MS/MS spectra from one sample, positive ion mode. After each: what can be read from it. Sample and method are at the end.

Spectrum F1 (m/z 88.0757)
58.065 1
60.081 2 C3H10N+
70.065 23 C4H8N+
88.076 100 C4H10NO+ precursor
-> C4H10NO+; most likely C4H9NO as [M+H]+. No structure assigned. Confidence 0.97. Eluted at 13.3 min.
Candidates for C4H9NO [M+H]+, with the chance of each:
- Morpholine, C1COCCN1: 0.22
- 2-(1-Aziridinyl)ethanol, OCCN1CC1: 0.06
- not listed: 0.72

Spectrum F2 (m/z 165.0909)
93.070 23 C7H9+
104.963 31
105.070 29 C8H9+
119.086 46 C9H11+
121.065 29 C8H9O+
122.974 21
123.080 16 C8H11O+
147.080 24 C10H11O+
150.969 17
165.091 100 C10H13O2+ precursor
-> Ion formula C10H13O2+; adduct and structure open. Confidence 1.00. Eluted at 13.3 min.
Candidates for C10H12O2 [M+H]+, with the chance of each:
- Duroquinone, CC1=C(C)C(=O)C(C)=C(C)C1=O: 0.21
- CC1=C2CCC(C)C=C2OC1=O: 0.07
- tricyclo[4.2.2.01,6]decane-2,7-dione, O=C1CC23CCC12CCCC3=O: 0.07
- 2,6,6-trimethyl-3-oxocyclohexa-1,4-diene-1-carbaldehyde, CC1=C(C=O)C(C)(C)C=CC1=O: 0.03
- not listed: 0.62

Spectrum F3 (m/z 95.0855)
53.039 4 C4H5+
55.054 14 C4H7+
65.039 5 C5H5+
67.054 66 C5H7+
93.070 9
95.086 100 C7H11+ precursor
-> Ion formula C7H11+; adduct and structure open. Confidence 1.00. Eluted at 13.3 min.
Candidates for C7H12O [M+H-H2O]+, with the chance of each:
- 2E,4Z-Heptadien-1-ol, CCC=CC=CCO: 0.11
- not listed: 0.89

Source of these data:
Mass spectrometer: Q Exactive HF
Sample metadata: extract: solid-phase extraction (HLB disk), acetonitrile/water 10:90; setting: river, Luxembourg monitoring; material: river surface water; method: LC-HRMS Q Exactive HF, positive mode
Data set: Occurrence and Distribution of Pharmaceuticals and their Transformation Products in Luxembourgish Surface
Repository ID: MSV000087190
